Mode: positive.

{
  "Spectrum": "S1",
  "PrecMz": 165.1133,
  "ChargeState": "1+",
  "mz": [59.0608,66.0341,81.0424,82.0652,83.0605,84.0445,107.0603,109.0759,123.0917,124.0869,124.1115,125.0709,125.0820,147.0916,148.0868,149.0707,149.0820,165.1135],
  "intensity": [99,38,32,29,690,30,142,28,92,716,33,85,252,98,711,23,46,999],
  "annotation": ["C2H7N2+","C4H4N+","","C5H8N+","C4H7N2+","","C6H7N2+","","C7H11N2+","C6H10N3+","","","C5H9N4+","","C8H10N3+","","C7H9N4+","C8H13N4+ (precursor)"]
}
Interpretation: Composition C8H13N4+; not identified further. Estimated probability 1.00. RT 491 s.

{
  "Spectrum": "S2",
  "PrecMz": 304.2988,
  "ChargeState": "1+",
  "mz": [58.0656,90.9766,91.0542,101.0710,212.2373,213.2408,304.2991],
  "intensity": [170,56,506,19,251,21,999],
  "annotation": ["C3H8N+","","C7H7+","","C14H30N+","","C21H38N+ (precursor)"]
}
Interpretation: [M]+ of C21H38N: Benzododecinium, CCCCCCCCCCCC[N+](C)(C)Cc1ccccc1, or an isomer much like it. Likely class: Benzene and substituted derivatives. Estimated probability 0.95. RT 492 s.
Ranked candidates for C21H38N [M]+: 0.48 Benzododecinium, CCCCCCCCCCCC[N+](C)(C)Cc1ccccc1; 0.52 something else

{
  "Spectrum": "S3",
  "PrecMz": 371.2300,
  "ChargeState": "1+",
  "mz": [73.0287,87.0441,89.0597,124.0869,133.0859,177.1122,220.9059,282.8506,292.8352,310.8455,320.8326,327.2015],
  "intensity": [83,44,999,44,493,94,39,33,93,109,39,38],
  "annotation": ["C3H5O2+","C4H7O2+","C4H9O2+","","","C8H17O4+","","","","","",""]
}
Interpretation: [M+H]+ of C16H34O9: Octaethylene glycol, OCCOCCOCCOCCOCCOCCOCCOCCO, or an isomer much like it. Likely class: Organooxygen compounds. Estimated probability 0.90. RT 494 s.
Ranked candidates for C16H34O9 [M+H]+: 0.44 Octaethylene glycol, OCCOCCOCCOCCOCCOCCOCCOCCO; 0.56 something else

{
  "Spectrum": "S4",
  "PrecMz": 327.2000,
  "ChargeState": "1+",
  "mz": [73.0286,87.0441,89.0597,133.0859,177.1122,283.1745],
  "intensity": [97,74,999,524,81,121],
  "annotation": ["C3H5O2+","C4H7O2+","C4H9O2+","","C8H17O4+","C12H27O7+"]
}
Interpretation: [M+H]+ of C14H30O8: heptaethylene glycol, OCCOCCOCCOCCOCCOCCOCCO, or an isomer much like it. Likely class: Organooxygen compounds. Estimated probability 0.96. RT 512 s.
Ranked candidates for C14H30O8 [M+H]+: 0.50 heptaethylene glycol, OCCOCCOCCOCCOCCOCCOCCO; 0.50 something else

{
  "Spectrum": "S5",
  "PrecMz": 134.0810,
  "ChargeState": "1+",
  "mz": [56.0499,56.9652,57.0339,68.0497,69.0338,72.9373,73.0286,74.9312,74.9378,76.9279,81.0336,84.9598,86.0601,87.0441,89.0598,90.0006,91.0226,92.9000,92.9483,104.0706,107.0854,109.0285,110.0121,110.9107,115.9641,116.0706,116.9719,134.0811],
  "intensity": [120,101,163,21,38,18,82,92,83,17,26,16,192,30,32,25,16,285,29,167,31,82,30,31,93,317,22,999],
  "annotation": ["C3H6N+","","C3H5O+","C4H6N+","C4H5O+","","C3H5O2+","","","","C5H5O+","","C4H8NO+","C4H7O2+","C4H9O2+","","","","","C4H10NO2+","","","","","","C5H10NO2+","","C5H12NO3+ (precursor)"]
}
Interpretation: Composition C5H12NO3+; not identified further. Estimated probability 0.98. RT 519 s.

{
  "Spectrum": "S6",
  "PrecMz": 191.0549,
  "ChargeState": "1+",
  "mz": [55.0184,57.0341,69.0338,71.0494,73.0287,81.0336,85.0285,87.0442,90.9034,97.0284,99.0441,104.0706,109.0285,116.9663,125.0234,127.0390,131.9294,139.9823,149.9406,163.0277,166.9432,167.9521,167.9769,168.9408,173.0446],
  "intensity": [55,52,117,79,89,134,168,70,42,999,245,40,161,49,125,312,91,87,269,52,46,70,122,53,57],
  "annotation": ["C3H3O+","C3H5O+","C4H5O+","C4H7O+","C3H5O2+","C5H5O+","C4H5O2+","C4H7O2+","","C5H5O2+","C5H7O2+","","C6H5O2+","","C6H5O3+","C6H7O3+","","","","","","","","","C7H9O5+"]
}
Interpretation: Composition C7H11O6+; not identified further. Estimated probability 0.99. RT 533 s.

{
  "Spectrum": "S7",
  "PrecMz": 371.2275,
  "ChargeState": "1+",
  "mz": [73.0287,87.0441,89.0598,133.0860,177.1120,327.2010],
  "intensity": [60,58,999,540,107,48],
  "annotation": ["C3H5O2+","C4H7O2+","C4H9O2+","","C8H17O4+","C14H31O8+"]
}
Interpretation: [M+H]+ of C16H34O9: Octaethylene glycol, OCCOCCOCCOCCOCCOCCOCCOCCO, or an isomer much like it. Estimated probability 0.93. RT 536 s.
Ranked candidates for C16H34O9 [M+H]+: 0.46 Octaethylene glycol, OCCOCCOCCOCCOCCOCCOCCOCCO; 0.54 something else

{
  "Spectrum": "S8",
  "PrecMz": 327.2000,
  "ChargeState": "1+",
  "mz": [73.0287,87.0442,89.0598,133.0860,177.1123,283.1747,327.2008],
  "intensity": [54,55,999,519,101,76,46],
  "annotation": ["C3H5O2+","C4H7O2+","C4H9O2+","","C8H17O4+","C12H27O7+","C14H31O8+ (precursor)"]
}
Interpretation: [M+H]+ of C14H30O8: heptaethylene glycol, OCCOCCOCCOCCOCCOCCOCCO, or an isomer much like it. Likely class: Organooxygen compounds. Estimated probability 0.96. RT 564 s.
Ranked candidates for C14H30O8 [M+H]+: 0.50 heptaethylene glycol, OCCOCCOCCOCCOCCOCCOCCO; 0.50 something else

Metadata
Source given for the study: environmental samples
MS platform: Q Exactive
Preparation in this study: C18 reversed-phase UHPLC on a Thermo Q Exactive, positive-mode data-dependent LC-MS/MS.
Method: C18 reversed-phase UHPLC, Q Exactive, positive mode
Data set: EMP 500 Metabolomics
